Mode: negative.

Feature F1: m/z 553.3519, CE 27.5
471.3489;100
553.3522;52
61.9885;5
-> Not annotated.

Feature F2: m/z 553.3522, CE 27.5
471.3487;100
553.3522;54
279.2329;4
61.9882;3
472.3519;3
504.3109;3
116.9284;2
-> No annotation.

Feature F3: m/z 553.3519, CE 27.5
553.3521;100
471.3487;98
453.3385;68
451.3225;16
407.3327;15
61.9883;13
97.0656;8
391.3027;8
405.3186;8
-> No annotation.

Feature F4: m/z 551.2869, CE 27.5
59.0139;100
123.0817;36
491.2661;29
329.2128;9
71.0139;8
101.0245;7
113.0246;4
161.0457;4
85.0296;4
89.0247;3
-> Ion formula C29H43O10-; adduct and structure open.
Peak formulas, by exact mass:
  59.0139 C2H3O2-
  71.0139 C3H3O2-
  101.0245 C4H5O3-
  113.0246 C5H5O3-
  123.0817 C8H11O-
  161.0457 C6H9O5-
  329.2128 C21H29O3-
  491.2661 C27H39O8- loss of C2H4O2

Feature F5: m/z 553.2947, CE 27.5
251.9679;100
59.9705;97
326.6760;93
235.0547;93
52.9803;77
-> No confident match or formula.

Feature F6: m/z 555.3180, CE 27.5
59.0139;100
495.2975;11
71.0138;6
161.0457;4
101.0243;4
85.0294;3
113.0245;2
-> Ion formula C29H47O10-; adduct and structure open.
Peak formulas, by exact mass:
  59.0139 C2H3O2-
  71.0138 C3H3O2-
  161.0457 C6H9O5-
  495.2975 C27H43O8- loss of C2H4O2

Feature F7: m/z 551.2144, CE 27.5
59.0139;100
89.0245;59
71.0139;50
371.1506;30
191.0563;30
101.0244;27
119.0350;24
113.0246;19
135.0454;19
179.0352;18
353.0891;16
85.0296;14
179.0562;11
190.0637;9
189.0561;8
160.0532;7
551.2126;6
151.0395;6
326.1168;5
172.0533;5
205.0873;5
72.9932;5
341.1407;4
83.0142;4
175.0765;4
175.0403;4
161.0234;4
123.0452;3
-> C27H35O12-; most likely C27H36O12 as [M-H]-. No structure assigned.
Peak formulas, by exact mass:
  59.0139 C2H3O2-
  71.0139 C3H3O2-
  72.9932 C2HO3-
  85.0296 C4H5O2-
  89.0245 C3H5O3-
  101.0244 C4H5O3-
  113.0246 C5H5O3-
  119.0350 C4H7O4-
  135.0454 C8H7O2-
  151.0395 C8H7O3-
  179.0352 C9H7O4-
  179.0562 C6H11O6-
  189.0561 C11H9O3-
  191.0563 C7H11O6-
  205.0873 C12H13O3-
  341.1407 C20H21O5-
  353.0891 C16H17O9- loss of C11H18O3
  371.1506 C21H23O6- loss of C6H12O6
  551.2126 C27H35O12- precursor

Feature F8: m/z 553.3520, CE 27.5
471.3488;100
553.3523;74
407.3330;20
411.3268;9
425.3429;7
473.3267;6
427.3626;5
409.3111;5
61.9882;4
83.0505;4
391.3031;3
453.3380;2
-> Unassigned.

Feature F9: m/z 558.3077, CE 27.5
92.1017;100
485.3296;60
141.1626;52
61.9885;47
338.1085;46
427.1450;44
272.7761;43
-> Unknown.

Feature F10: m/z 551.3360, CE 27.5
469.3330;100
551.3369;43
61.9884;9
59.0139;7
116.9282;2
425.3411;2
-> No annotation.

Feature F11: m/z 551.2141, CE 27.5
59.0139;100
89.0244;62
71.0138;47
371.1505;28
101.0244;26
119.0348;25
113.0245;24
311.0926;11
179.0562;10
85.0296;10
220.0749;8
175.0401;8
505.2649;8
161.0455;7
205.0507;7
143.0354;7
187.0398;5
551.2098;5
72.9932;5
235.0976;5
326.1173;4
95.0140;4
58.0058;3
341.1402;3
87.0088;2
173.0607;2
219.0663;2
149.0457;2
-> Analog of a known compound (CC(C)=CCc1cc(OC2OC(CO)C(O)C(O)C2O)cc(CC=C(C)C)c1C(O)C(=O)O); mass difference +86.0004, +C3H2O3. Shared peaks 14, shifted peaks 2. That gives C27H36O12 ([M-H]-). Treat the relationship as a lead only. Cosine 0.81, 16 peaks.
Peak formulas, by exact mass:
  59.0139 C2H3O2-
  71.0138 C3H3O2-
  72.9932 C2HO3-
  85.0296 C4H5O2-
  89.0244 C3H5O3-
  95.0140 C5H3O2-
  101.0244 C4H5O3-
  113.0245 C5H5O3-
  119.0348 C4H7O4-
  143.0354 C6H7O4-
  149.0457 C5H9O5-
  179.0562 C6H11O6-
  371.1505 C21H23O6- loss of C6H12O6
  551.2098 C27H35O12- precursor

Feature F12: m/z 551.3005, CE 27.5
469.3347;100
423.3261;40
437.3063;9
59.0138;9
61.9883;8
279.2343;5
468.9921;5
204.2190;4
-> Unknown.

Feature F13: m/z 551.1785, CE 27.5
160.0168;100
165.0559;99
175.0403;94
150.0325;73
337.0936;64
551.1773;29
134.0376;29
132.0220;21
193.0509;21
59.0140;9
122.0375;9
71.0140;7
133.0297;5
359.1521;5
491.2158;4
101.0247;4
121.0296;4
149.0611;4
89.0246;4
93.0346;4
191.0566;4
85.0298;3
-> C26H31O13-; most likely C26H32O13 as [M-H]-. No structure assigned.
Peak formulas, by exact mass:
  59.0140 C2H3O2-
  71.0140 C3H3O2-
  101.0247 C4H5O3-
  133.0297 C8H5O2-
  134.0376 C8H6O2-•
  150.0325 C8H6O3-•
  165.0559 C9H9O3-
  175.0403 C10H7O3-
  193.0509 C10H9O4-
  337.0936 C16H17O8-
  551.1773 C26H31O13- precursor

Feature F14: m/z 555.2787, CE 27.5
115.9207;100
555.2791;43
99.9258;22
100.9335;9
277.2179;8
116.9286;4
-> Unknown.

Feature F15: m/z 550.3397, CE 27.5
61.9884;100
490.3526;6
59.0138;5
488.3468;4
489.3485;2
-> No confident match or formula.

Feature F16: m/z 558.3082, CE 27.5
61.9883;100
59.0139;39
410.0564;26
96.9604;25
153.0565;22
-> Unknown.

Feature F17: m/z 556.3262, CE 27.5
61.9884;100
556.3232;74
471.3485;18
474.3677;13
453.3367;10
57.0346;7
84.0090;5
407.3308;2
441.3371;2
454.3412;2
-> No confident match or formula.

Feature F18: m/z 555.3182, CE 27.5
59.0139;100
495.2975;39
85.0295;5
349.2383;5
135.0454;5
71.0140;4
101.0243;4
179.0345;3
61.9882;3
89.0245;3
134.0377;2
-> Ion formula C29H47O10-; adduct and structure open.
Peak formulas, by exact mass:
  59.0139 C2H3O2-
  85.0295 C4H5O2-
  135.0454 C8H7O2-
  349.2383 C21H33O4-
  495.2975 C27H43O8- loss of C2H4O2

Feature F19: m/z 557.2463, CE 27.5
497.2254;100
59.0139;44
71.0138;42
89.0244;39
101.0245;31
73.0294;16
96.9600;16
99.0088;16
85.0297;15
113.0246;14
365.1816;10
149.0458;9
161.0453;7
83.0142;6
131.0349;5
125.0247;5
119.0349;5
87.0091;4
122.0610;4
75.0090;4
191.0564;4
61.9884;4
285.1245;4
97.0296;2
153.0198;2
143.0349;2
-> C23H41O15-; most likely C21H38O13 as [M+CH3COO]-. No structure assigned.
Peak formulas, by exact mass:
  59.0139 C2H3O2-
  71.0138 C3H3O2-
  73.0294 C3H5O2-
  75.0090 C2H3O3-
  83.0142 C4H3O2-
  85.0297 C4H5O2-
  87.0091 C3H3O3-
  89.0244 C3H5O3-
  99.0088 C4H3O3-
  101.0245 C4H5O3-
  113.0246 C5H5O3-
  119.0349 C4H7O4-
  125.0247 C6H5O3-
  131.0349 C5H7O4-
  149.0458 C5H9O5-
  161.0453 C6H9O5-
  191.0564 C7H11O6-
  365.1816 C16H29O9- loss of C7H12O6
  497.2254 C21H37O13- loss of C2H4O2

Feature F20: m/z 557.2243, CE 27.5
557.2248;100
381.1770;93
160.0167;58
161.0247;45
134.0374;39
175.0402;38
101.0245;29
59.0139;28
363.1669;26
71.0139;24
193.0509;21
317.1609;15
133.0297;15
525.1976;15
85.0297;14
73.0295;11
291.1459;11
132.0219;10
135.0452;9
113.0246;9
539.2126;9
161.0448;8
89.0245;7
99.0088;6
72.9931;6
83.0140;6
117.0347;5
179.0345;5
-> Ion formula C26H37O13-; adduct and structure open.
Peak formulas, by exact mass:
  59.0139 C2H3O2-
  71.0139 C3H3O2-
  72.9931 C2HO3-
  73.0295 C3H5O2-
  83.0140 C4H3O2-
  85.0297 C4H5O2-
  89.0245 C3H5O3-
  99.0088 C4H3O3-
  101.0245 C4H5O3-
  113.0246 C5H5O3-
  117.0347 C8H5O-
  133.0297 C8H5O2-
  134.0374 C8H6O2-•
  135.0452 C8H7O2-
  161.0247 C9H5O3-
  161.0448 C6H9O5-
  175.0402 C10H7O3-
  179.0345 C9H7O4-
  193.0509 C10H9O4-
  291.1459 C13H23O7-
  317.1609 C15H25O7-
  363.1669 C16H27O9- loss of C10H10O4
  381.1770 C16H29O10- loss of C10H8O3
  525.1976 C25H33O12- loss of CH4O
  539.2126 C26H35O12- loss of H2O
  557.2248 C26H37O13- precursor

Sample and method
Species named by the depositors: Crataegus pinnatifida
Acquired on: Q Exactive
Title: Reference metabolome of Crataegus pinnatifida, several tissues, redundant spectra removed
